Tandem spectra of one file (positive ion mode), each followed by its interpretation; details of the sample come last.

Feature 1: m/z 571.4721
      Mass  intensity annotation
   67.0549         65    C5H7+
   69.0705         46    C5H9+
   79.0548         35    C6H7+
   81.0704        100    C6H9+
   83.0861         43   C6H11+
   93.0703         57    C7H9+
   95.0860         89   C7H11+
   97.1017         30   C7H13+
  107.0859         41   C8H11+
  109.1016         42   C8H13+
  121.1014         63   C9H13+
  135.1169         51  C10H15+
  149.1326         31  C11H17+
  571.4722         72 precursor
What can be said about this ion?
Tentative composition C37H63O4+. Retention time: 888 s.

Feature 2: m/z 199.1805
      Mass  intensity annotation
   55.0549          3
   72.0449          4  C3H6NO+
   74.0970        100  C4H12N+
   83.0862          6   C6H11+
   99.0080          4
  100.0761         30 C5H10NO+
  199.1806         25 precursor
What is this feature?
Ion C11H23N2O+, likely [M+H]+ of C11H22N2O; structure open. Class: Organic carbonic acids and derivatives. Confidence 0.96. Retention time: 891 s.
Ranked candidates for C11H22N2O [M+H]+: 3-cyclohexyl-1,1-diethylurea, CCN(CC)C(=O)NC1CCCCC1: 0.20 | not listed: 0.80

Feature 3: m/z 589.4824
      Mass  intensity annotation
   67.0549         70    C5H7+
   69.0705         47    C5H9+
   81.0704        100    C6H9+
   83.0861         42   C6H11+
   93.0704         51    C7H9+
   95.0860         95   C7H11+
  107.0859         37   C8H11+
  109.1015         59   C8H13+
  121.1014         53   C9H13+
  123.1171         33   C9H15+
  135.1169         45  C10H15+
  261.2213         44 C18H29O+
  311.2581         49 C19H35O3+
  589.4835         28 precursor
Which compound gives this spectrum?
Tentative composition C37H65O5+. Retention time: 886 s.

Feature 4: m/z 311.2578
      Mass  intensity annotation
   55.0549         45    C4H7+
   57.0342         46   C3H5O+
   57.0706         29    C4H9+
   67.0549         40    C5H7+
   69.0705        100    C5H9+
   81.0704         58    C6H9+
   83.0861         70   C6H11+
   93.0704         26    C7H9+
   95.0860         49   C7H11+
   97.1016         41   C7H13+
  107.0858         22   C8H11+
  121.1014         36   C9H13+
  135.1170         29  C10H15+
  311.2580         66 precursor
What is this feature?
The ion is C19H35O3+. Class: Glycerolipids. Confidence 1.00. Retention time: 883 s.

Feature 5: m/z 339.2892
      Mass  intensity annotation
   55.0549         58    C4H7+
   57.0342         44   C3H5O+
   57.0706         45    C4H9+
   67.0549         42    C5H7+
   69.0705        100    C5H9+
   81.0704         56    C6H9+
   83.0861         90   C6H11+
   93.0703         22    C7H9+
   95.0860         67   C7H11+
   97.1016         56   C7H13+
  109.1016         29   C8H13+
  121.1013         34   C9H13+
  135.1170         33  C10H15+
  339.2895         67 precursor
What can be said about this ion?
The ion is C21H39O3+. Class: Glycerolipids. Confidence 1.00. Retention time: 890 s.

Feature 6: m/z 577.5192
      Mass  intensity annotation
   55.0549         33    C4H7+
   57.0706         89    C4H9+
   67.0548         52    C5H7+
   69.0705         64    C5H9+
   71.0861         77   C5H11+
   81.0704         84    C6H9+
   83.0860         64   C6H11+
   85.1018         42   C6H13+
   95.0860        100   C7H11+
   97.1015         42   C7H13+
  109.1015         51   C8H13+
  121.1015         17   C9H13+
  123.1170         18   C9H15+
  577.5204         43 precursor
Annotation?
Tentative composition C37H69O4+. Retention time: 891 s.

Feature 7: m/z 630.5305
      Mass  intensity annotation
   81.0703          8    C6H9+
   83.0860          7   C6H11+
   84.0449        100  C4H6NO+
   97.1018          7   C7H13+
   98.0603          7  C5H8NO+
  102.0554         71 C4H8NO2+
  114.0551         19 C5H8NO2+
  116.0707          8 C5H10NO2+
  132.0656         10 C5H10NO3+
  262.2523          7
  272.2580         16
  322.2737         21
  340.2853         21 C20H38NO3+
  358.2919         10
Best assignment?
Tentative composition C36H72NO7+. Confidence 0.60. Retention time: 892 s.

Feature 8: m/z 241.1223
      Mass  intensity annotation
  155.0851         11  C12H11+
  157.0649         17  C11H9O+
  171.0806         22 C12H11O+
  183.0799         14
  195.1166         14  C15H15+
  199.0746         16
  199.1117         13 C14H15O+
  208.0882         16 C15H12O+•
  213.0908         27 C14H13O2+
  216.9402         18
  216.9665         13
  223.1116         44 C16H15O+
  226.0990         44 C15H14O2+•
  241.1227        100 precursor
Best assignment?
The ion is C16H17O2+. Confidence 1.00. Retention time: 892 s.

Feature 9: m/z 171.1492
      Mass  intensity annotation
   55.0550          8    C4H7+
   72.0450         81  C3H6NO+
   83.0861         24   C6H11+
   89.0715        100 C3H9N2O+
  171.1493         87 precursor
Identity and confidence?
Ion C9H19N2O+, likely [M+H]+ of C9H18N2O; structure open. Confidence 0.91. Retention time: 893 s.
Ranked candidates for C9H18N2O [M+H]+: 3-Cyclohexyl-1,1-dimethylurea, CN(C)C(=O)NC1CCCCC1: 0.28 | not listed: 0.72

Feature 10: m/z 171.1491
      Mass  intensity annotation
   55.0550         10    C4H7+
   72.0450         93  C3H6NO+
   83.0862         26   C6H11+
   89.0714        100 C3H9N2O+
  171.1492         94 precursor
Identity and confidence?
Ion C9H19N2O+, likely [M+H]+ of C9H18N2O; structure open. Confidence 0.91. Retention time: 887 s.
Ranked candidates for C9H18N2O [M+H]+: 3-Cyclohexyl-1,1-dimethylurea, CN(C)C(=O)NC1CCCCC1: 0.28 | not listed: 0.72

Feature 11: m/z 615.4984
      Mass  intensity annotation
   67.0549         72    C5H7+
   69.0705         44    C5H9+
   79.0548         28    C6H7+
   81.0704        100    C6H9+
   83.0861         32   C6H11+
   93.0704         50    C7H9+
   95.0860         90   C7H11+
  107.0859         42   C8H11+
  109.1015         49   C8H13+
  119.0857         36   C9H11+
  121.1014         48   C9H13+
  133.1013         34  C10H13+
  135.1169         33  C10H15+
  615.4984         53 precursor
Best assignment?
Ion C39H67O5+, likely [M+H]+ of C39H66O5; structure open. Class: Glycerolipids. Confidence 0.96. Retention time: 895 s.

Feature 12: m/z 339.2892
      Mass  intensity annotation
   55.0549         47    C4H7+
   57.0342         38   C3H5O+
   57.0706         37    C4H9+
   67.0548         35    C5H7+
   69.0705        100    C5H9+
   81.0704         56    C6H9+
   83.0861         76   C6H11+
   93.0703         22    C7H9+
   95.0860         60   C7H11+
   97.1016         52   C7H13+
  109.1014         29   C8H13+
  121.1014         28   C9H13+
  135.1170         28  C10H15+
  339.2889         61 precursor
What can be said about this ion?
Ion C21H39O3+, likely [M+H-H2O]+ of C21H40O4; structure open. Class: Glycerolipids. Confidence 0.98. Retention time: 895 s.

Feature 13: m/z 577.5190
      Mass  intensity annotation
   55.0549         39    C4H7+
   57.0706         90    C4H9+
   67.0548         53    C5H7+
   69.0705         79    C5H9+
   71.0861         81   C5H11+
   81.0705         86    C6H9+
   83.0860         74   C6H11+
   85.1017         44   C6H13+
   95.0860        100   C7H11+
   97.1015         45   C7H13+
  109.1016         52   C8H13+
  121.1015         19   C9H13+
  123.1168         19   C9H15+
  577.5212         38 precursor
Which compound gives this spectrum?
Tentative composition C37H69O4+. Retention time: 885 s.

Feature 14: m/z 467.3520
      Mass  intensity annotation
   57.0705         15    C4H9+
   69.0705         21    C5H9+
   71.0862          9   C5H11+
   81.0704        100    C6H9+
   83.0860         20   C6H11+
   95.0860         39   C7H11+
   97.1016         14   C7H13+
  109.1015         23   C8H13+
  111.1171         10   C8H15+
  123.1171         11   C9H15+
  171.0803          9 C12H11O+
  187.0754         26 C12H11O2+
  223.1116         11 C16H15O+
  241.1224         27 C16H17O2+
Which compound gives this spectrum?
The ion is C31H47O3+. Class: Prenol lipids. Confidence 0.98. Retention time: 889 s.

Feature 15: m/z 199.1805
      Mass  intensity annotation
   72.0450          6  C3H6NO+
   74.0970        100  C4H12N+
   83.0860          9   C6H11+
  100.0761         33 C5H10NO+
  199.1808         24 precursor
Which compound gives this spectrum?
Ion C11H23N2O+, likely [M+H]+ of C11H22N2O; structure open. Class: Organic carbonic acids and derivatives. Confidence 0.96. Retention time: 883 s.
Ranked candidates for C11H22N2O [M+H]+: 3-cyclohexyl-1,1-diethylurea, CCN(CC)C(=O)NC1CCCCC1: 0.20 | not listed: 0.80

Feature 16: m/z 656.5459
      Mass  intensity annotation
   81.0707         11    C6H9+
   83.0862          8   C6H11+
   84.0449        100  C4H6NO+
   95.0860         12   C7H11+
   98.0605         11  C5H8NO+
  102.0554         76 C4H8NO2+
  109.1016          7   C8H13+
  114.0552         22 C5H8NO2+
  132.0656         10 C5H10NO3+
  322.2742         25 C20H36NO2+
  340.2845         26
  358.2968          9 C20H40NO4+
  620.5244          8
  638.5340         12
What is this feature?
Ion C38H74NO7+, likely [M+H]+ of C38H73NO7; structure open. Confidence 0.89. Retention time: 886 s.

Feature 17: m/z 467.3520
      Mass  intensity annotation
   57.0705         14    C4H9+
   69.0705         23    C5H9+
   71.0861         11   C5H11+
   81.0704        100    C6H9+
   83.0861         19   C6H11+
   95.0860         41   C7H11+
   97.1016         16   C7H13+
  109.1015         22   C8H13+
  111.1173         10   C8H15+
  123.1169         12   C9H15+
  187.0753         27 C12H11O2+
  213.0910          9 C14H13O2+
  223.1113         11
  241.1221         26 C16H17O2+
What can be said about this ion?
The ion is C31H47O3+. Class: Prenol lipids. Confidence 0.98. Retention time: 883 s.

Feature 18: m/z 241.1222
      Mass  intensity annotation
  157.0649         18  C11H9O+
  171.0806         20 C12H11O+
  181.1012          6  C14H13+
  183.0803         10 C13H11O+
  185.0599          7 C12H9O2+
  185.0953          7
  195.1166         16  C15H15+
  199.0757         22 C13H11O2+
  199.1118         13 C14H15O+
  208.0880         23 C15H12O+•
  213.0915         24 C14H13O2+
  223.1115         39 C16H15O+
  226.0990         32 C15H14O2+•
  241.1223        100 precursor
Identity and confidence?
The ion is C16H17O2+. Confidence 1.00. Retention time: 886 s.

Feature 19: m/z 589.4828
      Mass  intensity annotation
   67.0549         65    C5H7+
   69.0705         48    C5H9+
   81.0705        100    C6H9+
   83.0861         40   C6H11+
   93.0704         46    C7H9+
   95.0860         94   C7H11+
  107.0859         41   C8H11+
  109.1016         54   C8H13+
  121.1014         49   C9H13+
  123.1171         31   C9H15+
  135.1170         45  C10H15+
  261.2214         41 C18H29O+
  311.2583         46 C19H35O3+
  589.4827         28 precursor
Best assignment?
Tentative composition C37H65O5+. Retention time: 891 s.

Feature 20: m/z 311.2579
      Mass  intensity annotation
   55.0549         50    C4H7+
   57.0342         45   C3H5O+
   57.0706         29    C4H9+
   67.0549         41    C5H7+
   69.0705        100    C5H9+
   81.0704         62    C6H9+
   83.0861         80   C6H11+
   93.0704         26    C7H9+
   95.0860         51   C7H11+
   97.1016         45   C7H13+
  107.0860         20   C8H11+
  121.1014         35   C9H13+
  135.1169         31  C10H15+
  311.2581         62 precursor
What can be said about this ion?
The ion is C19H35O3+. Class: Glycerolipids. Confidence 1.00. Retention time: 889 s.

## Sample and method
Species: Phormidium molle SAG 26.99
Mass spectrometer: Q Exactive HF
This injection: extract: methanol-water (4:1); material: cell pellet; method: C18 reverse phase, positive ESI, Q Exactive HF
Title: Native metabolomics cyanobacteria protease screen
